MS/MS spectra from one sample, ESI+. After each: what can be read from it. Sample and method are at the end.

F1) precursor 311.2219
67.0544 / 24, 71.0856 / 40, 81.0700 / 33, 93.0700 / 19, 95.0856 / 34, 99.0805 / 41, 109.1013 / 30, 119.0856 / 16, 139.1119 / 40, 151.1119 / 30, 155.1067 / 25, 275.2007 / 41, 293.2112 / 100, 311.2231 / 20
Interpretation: Assigned ions: 293.2112 C18H29O3+, 275.2007 C18H27O2+, 99.0805 C6H11O+. The ion is C18H31O4+. Estimated probability 1.00. RT = 4.9 min

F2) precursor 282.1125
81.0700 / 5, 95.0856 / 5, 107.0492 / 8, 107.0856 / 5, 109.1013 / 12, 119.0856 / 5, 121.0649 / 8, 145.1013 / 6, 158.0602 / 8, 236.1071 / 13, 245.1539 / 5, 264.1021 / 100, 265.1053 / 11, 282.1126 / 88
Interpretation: C17H16NO3+; most likely C17H15NO3 as [M+H]+. No structure assigned. Estimated probability 0.89. RT = 4.9 min

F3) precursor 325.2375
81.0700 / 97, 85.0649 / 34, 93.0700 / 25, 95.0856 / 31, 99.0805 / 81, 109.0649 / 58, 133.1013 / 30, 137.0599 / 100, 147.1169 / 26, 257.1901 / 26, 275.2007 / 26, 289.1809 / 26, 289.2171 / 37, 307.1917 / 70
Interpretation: The ion is C19H33O4+. Estimated probability 1.00. RT = 4.9 min

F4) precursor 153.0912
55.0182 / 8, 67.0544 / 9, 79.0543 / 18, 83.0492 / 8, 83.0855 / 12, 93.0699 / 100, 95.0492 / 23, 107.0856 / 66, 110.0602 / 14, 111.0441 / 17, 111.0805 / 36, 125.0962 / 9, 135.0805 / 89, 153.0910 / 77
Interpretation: The ion is C9H13O2+. Estimated probability 1.00. RT = 4.9 min

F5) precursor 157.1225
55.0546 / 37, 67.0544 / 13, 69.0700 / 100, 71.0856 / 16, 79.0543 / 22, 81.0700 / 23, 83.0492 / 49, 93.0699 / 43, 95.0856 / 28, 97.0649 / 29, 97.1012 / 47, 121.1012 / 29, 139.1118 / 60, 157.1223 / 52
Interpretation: The ion is C9H17O2+. Estimated probability 1.00. RT = 4.9 min

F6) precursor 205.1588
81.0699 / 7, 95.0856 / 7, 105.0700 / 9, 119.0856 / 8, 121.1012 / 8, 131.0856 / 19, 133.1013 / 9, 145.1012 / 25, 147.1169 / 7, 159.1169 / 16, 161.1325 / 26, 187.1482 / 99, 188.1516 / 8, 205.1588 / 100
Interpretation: The ion is C14H21O+. Estimated probability 1.00. RT = 4.9 min

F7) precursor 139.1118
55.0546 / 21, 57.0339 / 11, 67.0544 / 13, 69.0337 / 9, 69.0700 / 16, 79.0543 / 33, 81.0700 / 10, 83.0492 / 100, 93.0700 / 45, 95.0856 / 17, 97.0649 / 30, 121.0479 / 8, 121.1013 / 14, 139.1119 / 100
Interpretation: Peaks explained: 93.0700 C7H9+, 83.0492 C5H7O+, 79.0543 C6H7+. The ion is C9H15O+. Estimated probability 1.00. Possibly an in-source product of F1. RT = 4.9 min

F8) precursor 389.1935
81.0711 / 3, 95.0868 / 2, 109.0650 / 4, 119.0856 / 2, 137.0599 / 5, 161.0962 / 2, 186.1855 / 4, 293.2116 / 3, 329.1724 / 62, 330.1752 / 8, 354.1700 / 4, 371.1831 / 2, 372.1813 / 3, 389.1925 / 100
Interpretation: C20H30NaO6+; most likely C20H30O6 as [M+Na]+. No structure assigned. Estimated probability 0.94. RT = 4.9 min.
Ranked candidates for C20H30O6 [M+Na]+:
- CC=CC(CC1C(=O)C=CC1(O)CCCCCCCC(=O)O)OC(C)=O, p=0.18
- CCC1=C(COC(C)=O)C(=O)C(C)(C=C(C)C(OC(C)=O)C(C)CC)O1, p=0.10
- something else, p=0.72

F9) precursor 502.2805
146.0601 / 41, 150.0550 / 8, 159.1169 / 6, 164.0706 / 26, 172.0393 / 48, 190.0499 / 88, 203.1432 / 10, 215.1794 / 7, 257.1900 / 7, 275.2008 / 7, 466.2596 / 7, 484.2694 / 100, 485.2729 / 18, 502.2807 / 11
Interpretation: Peaks explained: 484.2694 C28H38NO6+, 190.0499 C10H8NO3+. The ion is C28H40NO7+. Estimated probability 0.97. RT = 4.9 min

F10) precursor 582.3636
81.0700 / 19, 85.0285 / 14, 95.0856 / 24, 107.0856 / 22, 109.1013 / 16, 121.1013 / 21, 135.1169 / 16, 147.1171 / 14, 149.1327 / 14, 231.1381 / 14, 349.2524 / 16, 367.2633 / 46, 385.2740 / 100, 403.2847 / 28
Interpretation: Assigned ions: 403.2847 C25H39O4+, 385.2740 C25H37O3+. C31H52NO9+; most likely C31H48O9 as [M+NH4]+. No structure assigned. Estimated probability 0.94. RT = 4.9 min

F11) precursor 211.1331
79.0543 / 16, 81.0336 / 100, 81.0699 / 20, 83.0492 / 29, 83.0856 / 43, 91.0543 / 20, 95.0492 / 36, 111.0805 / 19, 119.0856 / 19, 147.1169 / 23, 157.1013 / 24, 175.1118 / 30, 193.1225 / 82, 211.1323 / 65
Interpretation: The ion is C12H19O3+. Estimated probability 1.00. RT = 4.9 min

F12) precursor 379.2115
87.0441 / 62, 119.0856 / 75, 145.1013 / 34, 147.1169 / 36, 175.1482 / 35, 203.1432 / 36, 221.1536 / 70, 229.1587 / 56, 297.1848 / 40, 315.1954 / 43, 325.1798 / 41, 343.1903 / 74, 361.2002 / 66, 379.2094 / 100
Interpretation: Unassigned. RT = 4.9 min

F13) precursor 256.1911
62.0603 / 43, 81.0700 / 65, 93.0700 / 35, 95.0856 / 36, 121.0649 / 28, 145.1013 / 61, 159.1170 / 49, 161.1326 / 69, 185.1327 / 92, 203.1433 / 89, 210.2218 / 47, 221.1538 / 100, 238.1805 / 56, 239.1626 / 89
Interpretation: Assigned ions: 221.1538 C14H21O2+, 203.1433 C14H19O+, 185.1327 C14H17+, 161.1326 C12H17+, 145.1013 C11H13+, 81.0700 C6H9+. The ion is C14H26NO3+. Estimated probability 1.00. RT = 4.9 min

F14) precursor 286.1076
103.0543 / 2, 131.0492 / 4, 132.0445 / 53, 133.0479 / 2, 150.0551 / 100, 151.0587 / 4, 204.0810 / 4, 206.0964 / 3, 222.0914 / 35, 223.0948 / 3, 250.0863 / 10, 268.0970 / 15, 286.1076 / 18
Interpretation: Assigned ions: 150.0551 C8H8NO2+, 132.0445 C8H6NO+. C16H16NO4+; most likely C16H15NO4 as [M+H]+. No structure assigned. Estimated probability 1.00. RT = 4.9 min.
Ranked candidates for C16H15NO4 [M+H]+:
- O=C(O)c1ccccc1NCC(C(=O)O)c1ccccc1 (in silico), p=0.19
- something else, p=0.81

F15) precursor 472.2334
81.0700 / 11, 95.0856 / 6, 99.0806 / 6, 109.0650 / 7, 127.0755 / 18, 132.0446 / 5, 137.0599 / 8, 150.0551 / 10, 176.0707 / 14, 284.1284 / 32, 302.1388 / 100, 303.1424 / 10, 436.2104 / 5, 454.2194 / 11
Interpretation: Tentative composition C26H34NO7+. Estimated probability 0.78. RT = 4.9 min

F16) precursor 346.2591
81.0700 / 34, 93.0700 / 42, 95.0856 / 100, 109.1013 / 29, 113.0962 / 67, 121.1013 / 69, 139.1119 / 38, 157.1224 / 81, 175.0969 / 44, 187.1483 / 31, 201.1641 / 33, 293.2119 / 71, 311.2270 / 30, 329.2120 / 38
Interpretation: C18H36NO5+; most likely C18H32O5 as [M+NH4]+. No structure assigned. Estimated probability 0.95. RT = 4.9 min

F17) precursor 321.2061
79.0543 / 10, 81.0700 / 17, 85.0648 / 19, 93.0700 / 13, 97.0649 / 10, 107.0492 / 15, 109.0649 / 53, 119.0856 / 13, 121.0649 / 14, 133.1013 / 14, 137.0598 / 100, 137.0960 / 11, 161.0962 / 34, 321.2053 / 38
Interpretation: Peaks explained: 161.0962 C11H13O+, 137.0598 C8H9O2+, 109.0649 C7H9O+, 107.0492 C7H7O+, 85.0648 C5H9O+, 81.0700 C6H9+. The ion is C19H29O4+. Estimated probability 0.98. RT = 5.0 min

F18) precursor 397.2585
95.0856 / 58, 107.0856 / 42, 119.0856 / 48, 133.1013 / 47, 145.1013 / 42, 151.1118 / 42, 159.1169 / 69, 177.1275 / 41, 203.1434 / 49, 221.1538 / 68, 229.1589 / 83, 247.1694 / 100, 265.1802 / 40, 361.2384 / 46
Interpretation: Assigned ions: 247.1694 C16H23O2+, 221.1538 C14H21O2+, 159.1169 C12H15+. The ion is C22H37O6+. Estimated probability 0.95. RT = 5.0 min

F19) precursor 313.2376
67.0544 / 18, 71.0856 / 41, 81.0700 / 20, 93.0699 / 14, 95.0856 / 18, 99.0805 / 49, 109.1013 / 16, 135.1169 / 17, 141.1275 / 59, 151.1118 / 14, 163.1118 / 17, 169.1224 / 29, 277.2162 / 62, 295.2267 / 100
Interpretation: The ion is C18H33O4+. Estimated probability 1.00. RT = 5.0 min

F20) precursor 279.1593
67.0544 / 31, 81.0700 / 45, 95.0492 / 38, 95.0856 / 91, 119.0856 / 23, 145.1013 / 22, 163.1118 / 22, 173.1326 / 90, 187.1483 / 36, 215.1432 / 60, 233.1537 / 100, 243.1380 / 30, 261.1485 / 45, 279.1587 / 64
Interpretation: Fragment formulas: 261.1485 C16H21O3+, 233.1537 C15H21O2+, 215.1432 C15H19O+, 173.1326 C13H17+, 95.0856 C7H11+, 81.0700 C6H9+. C16H23O4+; most likely C16H22O4 as [M+H]+. No structure assigned. Estimated probability 0.96. RT = 5.0 min

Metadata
Species: Alternaria
Instrument: Q Exactive
Study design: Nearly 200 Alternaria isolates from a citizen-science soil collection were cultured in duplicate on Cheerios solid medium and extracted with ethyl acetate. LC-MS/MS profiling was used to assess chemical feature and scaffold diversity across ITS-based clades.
Material: fungal culture extract
Extract: ethyl acetate
Time: 3 weeks
Method: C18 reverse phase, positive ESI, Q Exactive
Study: Chemical and Genetic Fungal Diversity
